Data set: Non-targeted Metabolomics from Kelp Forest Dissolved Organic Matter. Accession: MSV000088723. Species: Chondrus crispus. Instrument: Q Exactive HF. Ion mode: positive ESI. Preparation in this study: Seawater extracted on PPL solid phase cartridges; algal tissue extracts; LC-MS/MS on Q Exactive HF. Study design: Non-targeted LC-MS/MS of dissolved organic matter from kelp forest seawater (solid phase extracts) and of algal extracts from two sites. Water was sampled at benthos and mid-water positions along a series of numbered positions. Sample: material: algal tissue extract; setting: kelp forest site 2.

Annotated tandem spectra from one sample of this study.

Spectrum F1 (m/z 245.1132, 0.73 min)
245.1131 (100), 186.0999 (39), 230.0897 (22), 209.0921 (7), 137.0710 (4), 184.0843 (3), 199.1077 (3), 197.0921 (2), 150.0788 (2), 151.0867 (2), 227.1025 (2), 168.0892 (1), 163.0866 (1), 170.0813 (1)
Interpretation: The ion is C10H17N2O5+. Estimated probability 1.00.
Peak assignments: 137.0710 C7H9N2O+; 151.0867 C8H11N2O+ loss of C2H6O4; 197.0921 C9H13N2O3+ loss of CH4O2; 199.1077 C9H15N2O3+ loss of CH2O2; 209.0921 C10H13N2O3+ loss of 2 H2O; 227.1025 C10H15N2O4+ loss of H2O; 230.0897 C9H14N2O5+•; 245.1131 C10H17N2O5+ (precursor)

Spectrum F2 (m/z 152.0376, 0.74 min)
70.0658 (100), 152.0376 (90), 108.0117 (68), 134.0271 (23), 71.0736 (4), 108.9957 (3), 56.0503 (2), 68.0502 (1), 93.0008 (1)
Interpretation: The ion is C4H10NO3S+. Estimated probability 1.00.
Peak assignments: 70.0658 C4H8N+ loss of H2O3S; 108.0117 C2H6NO2S+ loss of C2H4O; 134.0271 C4H8NO2S+ loss of H2O; 152.0376 C4H10NO3S+ (precursor)

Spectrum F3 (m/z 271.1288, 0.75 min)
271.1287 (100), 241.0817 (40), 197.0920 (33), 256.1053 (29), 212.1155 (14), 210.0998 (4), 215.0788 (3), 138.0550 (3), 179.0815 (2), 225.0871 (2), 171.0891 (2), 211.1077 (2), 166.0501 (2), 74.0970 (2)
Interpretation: Likely formula C12H18N2O5 ([M+H]+, ion C12H19N2O5+). Estimated probability 0.99.
Peak assignments: 74.0970 C4H12N+; 138.0550 C7H8NO2+; 166.0501 C8H8NO3+; 179.0815 C9H11N2O2+ loss of C3H8O3; 197.0920 C9H13N2O3+ loss of C3H6O2; 210.0998 C10H14N2O3+•; 211.1077 C10H15N2O3+ loss of C2H4O2; 212.1155 C10H16N2O3+•; 225.0871 C10H13N2O4+ loss of C2H6O; 241.0817 C10H13N2O5+ loss of C2H6; 256.1053 C11H16N2O5+•; 271.1287 C12H19N2O5+ (precursor)
Possible structures for C12H18N2O5 [M+H]+ (probability): CC=NC1=C(OC)C(=NCC(=O)O)CC(O)(CO)C1 (in silico) (0.11); CC=C(N=C1CC(O)(CO)CC(N)=C1OC)C(=O)O (0.07); something else (0.82)

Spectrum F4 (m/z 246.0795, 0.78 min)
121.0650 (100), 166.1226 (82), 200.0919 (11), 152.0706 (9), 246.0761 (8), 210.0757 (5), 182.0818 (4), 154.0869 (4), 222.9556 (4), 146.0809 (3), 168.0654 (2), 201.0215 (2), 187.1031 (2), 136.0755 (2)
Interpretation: Likely formula C10H15NO4S ([M+H]+, ion C10H16NO4S+). Estimated probability 0.97.
Peak assignments: 121.0650 C8H9O+; 152.0706 C8H10NO2+ loss of C2H6O2S; 166.1226 C10H16NO+ loss of SO3; 200.0919 C9H14NO4+ loss of CH2S; 210.0757 C10H12NO4+ loss of H4S
Possible structures for C10H15NO4S [M+H]+ (probability): CN(C)CCc1ccc(OS(=O)(=O)O)cc1 (in silico) (0.15); CN(C)CCc1cccc(OS(=O)(=O)O)c1 (in silico) (0.08); something else (0.77)

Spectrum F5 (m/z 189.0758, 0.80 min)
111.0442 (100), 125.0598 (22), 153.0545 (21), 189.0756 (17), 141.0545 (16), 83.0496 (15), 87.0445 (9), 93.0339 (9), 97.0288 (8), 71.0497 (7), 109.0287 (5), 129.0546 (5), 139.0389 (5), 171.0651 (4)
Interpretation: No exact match. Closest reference: 1,6-anhydro-b-glucose, OC1C2COC(O2)C(O)C1O ([M+H]+ 163.0601), shifted by +26.0157 (+C2H2). So [M+H]+ of C8H12O5. The link is tentative.
Peak assignments: 71.0497 C4H7O+; 83.0496 C5H7O+; 87.0445 C4H7O2+; 97.0288 C5H5O2+ loss of C3H8O3; 109.0287 C6H5O2+ loss of C2H8O3; 111.0442 C6H7O2+ loss of C2H6O3; 125.0598 C7H9O2+ loss of CH2O2 + H2O; 129.0546 C6H9O3+ loss of C2H4O2; 141.0545 C7H9O3+ loss of CH4O2; 153.0545 C8H9O3+ loss of 2 H2O; 189.0756 C8H13O5+ (precursor)

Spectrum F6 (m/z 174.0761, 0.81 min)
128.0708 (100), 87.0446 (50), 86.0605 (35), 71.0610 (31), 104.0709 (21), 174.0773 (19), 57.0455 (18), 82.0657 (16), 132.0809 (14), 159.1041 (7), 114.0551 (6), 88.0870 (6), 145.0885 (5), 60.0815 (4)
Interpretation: Likely formula C7H11NO4 ([M+H]+, ion C7H12NO4+). Class: Carboxylic acids and derivatives. Estimated probability 0.91.
Peak assignments: 60.0815 C3H10N+; 82.0657 C5H8N+ loss of C2H4O4; 86.0605 C4H8NO+ loss of C3H4O3; 87.0446 C4H7O2+ loss of C3H5NO2; 104.0709 C4H10NO2+ loss of C3H2O2; 114.0551 C5H8NO2+ loss of C2H4O2; 128.0708 C6H10NO2+ loss of CH2O2; 174.0773 C7H12NO4+ (precursor)
Possible structures for C7H11NO4 [M+H]+ (probability): CC(=O)C(=O)NCCCC(=O)O (in silico) (0.13); 2,6-Piperidinedicarboxylic acid, O=C(O)C1CCCC(C(=O)O)N1 (0.05); something else (0.82)

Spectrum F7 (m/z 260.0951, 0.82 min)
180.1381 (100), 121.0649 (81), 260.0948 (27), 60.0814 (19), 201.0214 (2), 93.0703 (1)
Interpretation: Likely formula C11H17NO4S ([M+H]+, ion C11H18NO4S+). Class: Organic sulfuric acids and derivatives. Estimated probability 0.92.
Peak assignments: 60.0814 C3H10N+; 121.0649 C8H9O+; 180.1381 C11H18NO+ loss of SO3; 260.0948 C11H18NO4S+ (precursor)

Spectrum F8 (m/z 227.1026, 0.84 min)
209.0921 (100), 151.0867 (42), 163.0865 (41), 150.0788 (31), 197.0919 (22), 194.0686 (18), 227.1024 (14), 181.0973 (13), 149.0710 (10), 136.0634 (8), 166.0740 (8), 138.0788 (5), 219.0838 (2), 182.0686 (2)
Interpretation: The ion is C10H15N2O4+. Class: Carboxylic acids and derivatives. Estimated probability 1.00.
Peak assignments: 149.0710 C8H9N2O+ loss of C2H6O3; 150.0788 C8H10N2O+•; 151.0867 C8H11N2O+ loss of C2H4O3; 163.0865 C9H11N2O+ loss of CH2O2 + H2O; 181.0973 C9H13N2O2+ loss of CH2O2; 194.0686 C9H10N2O3+•; 197.0919 C9H13N2O3+ loss of CH2O; 209.0921 C10H13N2O3+ loss of H2O; 227.1024 C10H15N2O4+ (precursor)

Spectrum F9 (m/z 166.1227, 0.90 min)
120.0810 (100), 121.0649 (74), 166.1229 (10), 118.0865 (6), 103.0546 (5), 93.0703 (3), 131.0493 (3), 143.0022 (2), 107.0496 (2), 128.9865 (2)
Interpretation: The ion is C10H16NO+. Estimated probability 1.00.
Peak assignments: 103.0546 C8H7+ loss of C2H9NO; 120.0810 C8H10N+ loss of C2H6O; 121.0649 C8H9O+ loss of C2H7N; 166.1229 C10H16NO+ (precursor)

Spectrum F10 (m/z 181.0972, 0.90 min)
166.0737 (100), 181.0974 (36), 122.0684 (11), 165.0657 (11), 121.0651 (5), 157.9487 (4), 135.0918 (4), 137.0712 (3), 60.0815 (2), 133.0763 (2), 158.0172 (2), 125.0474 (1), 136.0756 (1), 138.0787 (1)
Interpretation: The ion is C9H13N2O2+. Estimated probability 0.99.
Peak assignments: 121.0651 C8H9O+ loss of CH4N2O; 165.0657 C8H9N2O2+ loss of CH4; 166.0737 C8H10N2O2+•; 181.0974 C9H13N2O2+ (precursor)

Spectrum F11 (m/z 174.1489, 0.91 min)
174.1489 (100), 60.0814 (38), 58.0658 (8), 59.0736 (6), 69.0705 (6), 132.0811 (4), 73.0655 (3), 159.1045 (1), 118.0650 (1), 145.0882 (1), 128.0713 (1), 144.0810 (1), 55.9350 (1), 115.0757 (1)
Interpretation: The ion is C9H20NO2+. Estimated probability 0.99.
Peak assignments: 58.0658 C3H8N+; 60.0814 C3H10N+; 69.0705 C5H9+; 73.0655 C4H9O+; 174.1489 C9H20NO2+ (precursor)
Possible structures for C9H19NO2 [M+H]+ (probability): 3-methyl-2-(trimethylammonio)pentanoate, CCC(C)C(C(=O)[O-])[N+](C)(C)C (0.10); [(1S)-1-carboxy-3-methylbutyl]-trimethylazanium, CC(C)CC(C(=O)[O-])[N+](C)(C)C (0.03); something else (0.87)

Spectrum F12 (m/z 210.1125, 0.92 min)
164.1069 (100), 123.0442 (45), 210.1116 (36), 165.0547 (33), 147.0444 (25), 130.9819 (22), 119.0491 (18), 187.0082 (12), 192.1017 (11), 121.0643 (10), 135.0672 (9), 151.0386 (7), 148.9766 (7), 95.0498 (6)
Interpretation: Likely formula C11H15NO3 ([M+H]+, ion C11H16NO3+). Estimated probability 0.94.
Peak assignments: 95.0498 C6H7O+; 119.0491 C8H7O+ loss of C3H9NO2; 121.0643 C8H9O+ loss of C3H7NO2; 123.0442 C7H7O2+ loss of C4H9NO; 147.0444 C9H7O2+ loss of C2H9NO; 151.0386 C8H7O3+ loss of C3H9N; 164.1069 C10H14NO+ loss of CH2O2; 165.0547 C9H9O3+ loss of C2H7N; 192.1017 C11H14NO2+ loss of H2O; 210.1116 C11H16NO3+ (precursor)
Possible structures for C11H15NO3 [M+H]+ (probability): CN(C)C(Cc1ccc(O)cc1)C(=O)O (0.23); something else (0.77)

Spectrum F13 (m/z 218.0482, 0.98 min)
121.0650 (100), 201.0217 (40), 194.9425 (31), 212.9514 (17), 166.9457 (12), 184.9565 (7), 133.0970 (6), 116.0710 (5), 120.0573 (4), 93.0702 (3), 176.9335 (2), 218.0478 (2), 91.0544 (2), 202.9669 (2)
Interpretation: The ion is C8H12NO4S+. Class: Organic sulfuric acids and derivatives. Estimated probability 0.99.
Peak assignments: 116.0710 C5H10NO2+; 121.0650 C8H9O+ loss of H3NO3S; 201.0217 C8H9O4S+ loss of NH3; 218.0478 C8H12NO4S+ (precursor)

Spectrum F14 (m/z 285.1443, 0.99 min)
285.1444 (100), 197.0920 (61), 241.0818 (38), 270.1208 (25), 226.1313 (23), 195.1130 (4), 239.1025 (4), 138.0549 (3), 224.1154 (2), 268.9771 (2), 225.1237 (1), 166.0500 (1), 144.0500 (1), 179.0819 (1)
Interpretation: [M+H]+, C13H20N2O5, CC=CNC1=C(OC)C(=NCC(=O)O)CC(O)(CO)C1, Palythene [level 2] Alternative with the same formula: CCC=NC1=C(OC)C(=NCC(=O)O)CC(O)(CO)C1.
Peak assignments: 138.0549 C7H8NO2+; 179.0819 C9H11N2O2+; 195.1130 C10H15N2O2+ loss of C3H6O3; 197.0920 C9H13N2O3+ loss of C4H8O2; 226.1313 C11H18N2O3+•; 239.1025 C11H15N2O4+ loss of C2H6O; 241.0818 C10H13N2O5+ loss of C3H8; 270.1208 C12H18N2O5+•; 285.1444 C13H21N2O5+ (precursor)

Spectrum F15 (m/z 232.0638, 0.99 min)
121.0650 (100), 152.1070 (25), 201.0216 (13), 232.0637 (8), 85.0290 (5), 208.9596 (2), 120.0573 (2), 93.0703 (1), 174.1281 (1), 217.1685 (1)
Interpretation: Best structure, with high confidence: N-Methyltyramine sulfate, CNCCc1ccc(OS(=O)(=O)O)cc1 (C9H13NO4S, [M+H]+). Estimated probability 0.93.
Peak assignments: 85.0290 C4H5O2+; 121.0650 C8H9O+; 152.1070 C9H14NO+ loss of SO3; 201.0216 C8H9O4S+ loss of CH5N; 232.0637 C9H14NO4S+ (precursor)
Possible structures for C9H13NO4S [M+H]+ (probability): N-Methyltyramine sulfate, CNCCc1ccc(OS(=O)(=O)O)cc1 (0.93); something else (0.07)

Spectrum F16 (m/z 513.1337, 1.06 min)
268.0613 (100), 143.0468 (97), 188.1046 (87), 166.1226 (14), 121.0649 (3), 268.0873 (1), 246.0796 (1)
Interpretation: Likely formula C10H15NO4S ([2M+Na]+, ion C20H30N2NaO8S2+). Class: Organic sulfuric acids and derivatives. This ion alone may not settle the call. Estimated probability 0.93.
Peak assignments: 143.0468 C8H8NaO+; 166.1226 C10H16NO+; 188.1046 C10H15NNaO+

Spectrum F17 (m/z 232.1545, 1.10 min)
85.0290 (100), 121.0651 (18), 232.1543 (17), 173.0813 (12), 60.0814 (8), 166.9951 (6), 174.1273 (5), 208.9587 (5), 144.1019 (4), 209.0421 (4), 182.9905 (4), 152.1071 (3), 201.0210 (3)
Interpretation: [M+H]+ of CAR 4:0, C11H21NO4 (rule-based lipid annotation).
Peak assignments: 60.0814 C3H10N+; 85.0290 C4H5O2+; 121.0651 C8H9O+; 144.1019 C7H14NO2+ loss of C4H8O2; 173.0813 C8H13O4+ loss of C3H9N; 232.1543 C11H22NO4+ (precursor)

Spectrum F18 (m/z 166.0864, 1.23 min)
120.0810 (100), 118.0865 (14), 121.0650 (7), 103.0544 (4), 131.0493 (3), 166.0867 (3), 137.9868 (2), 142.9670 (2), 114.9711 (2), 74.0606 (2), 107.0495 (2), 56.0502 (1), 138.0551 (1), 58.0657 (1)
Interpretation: Best structure, with high confidence: Phenylalanine, NC(Cc1ccccc1)C(=O)O (C9H11NO2, [M+H]+). Estimated probability 0.91.
Peak assignments: 120.0810 C8H10N+ phenylalanine immonium; 121.0650 C8H9O+ loss of CH3NO; 166.0867 C9H12NO2+ (precursor)
Possible structures for C9H11NO2 [M+H]+ (probability): Phenylalanine, NC(Cc1ccccc1)C(=O)O (0.91); something else (0.09)

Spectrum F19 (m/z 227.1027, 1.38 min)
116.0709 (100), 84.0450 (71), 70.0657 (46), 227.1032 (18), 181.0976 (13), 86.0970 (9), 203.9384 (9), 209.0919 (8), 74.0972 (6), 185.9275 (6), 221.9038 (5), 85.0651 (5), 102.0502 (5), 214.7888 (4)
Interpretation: Neutral formula C10H14N2O4 ([M+H]+); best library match PyroGlu-Pro, SMILES C1CC(=O)NC1C(=O)N1CCCC1C(=O)O.
Peak assignments: 70.0657 C4H8N+ pyrrolinium (proline/pyrrolidine immonium); 84.0450 C4H6NO+; 116.0709 C5H10NO2+; 181.0976 C9H13N2O2+ loss of CH2O2; 209.0919 C10H13N2O3+ loss of H2O; 227.1032 C10H15N2O4+ (precursor)

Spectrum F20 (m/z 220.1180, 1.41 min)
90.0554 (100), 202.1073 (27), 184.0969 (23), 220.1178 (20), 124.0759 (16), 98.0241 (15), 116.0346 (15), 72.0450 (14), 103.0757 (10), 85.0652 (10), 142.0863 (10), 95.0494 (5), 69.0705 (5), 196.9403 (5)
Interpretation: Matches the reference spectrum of pantothenic acid. Formula C9H17NO5, ion [M+H]+, structure CC(C)(CO)C(O)C(=O)NCCC(=O)O.
Peak assignments: 69.0705 C5H9+; 72.0450 C3H6NO+; 85.0652 C5H9O+; 90.0554 C3H8NO2+; 95.0494 C6H7O+; 98.0241 C4H4NO2+; 103.0757 C5H11O2+; 116.0346 C4H6NO3+; 124.0759 C7H10NO+ loss of C2H8O4; 142.0863 C7H12NO2+ loss of C2H6O3; 184.0969 C9H14NO3+ loss of 2 H2O; 202.1073 C9H16NO4+ loss of H2O; 220.1178 C9H18NO5+ (precursor)
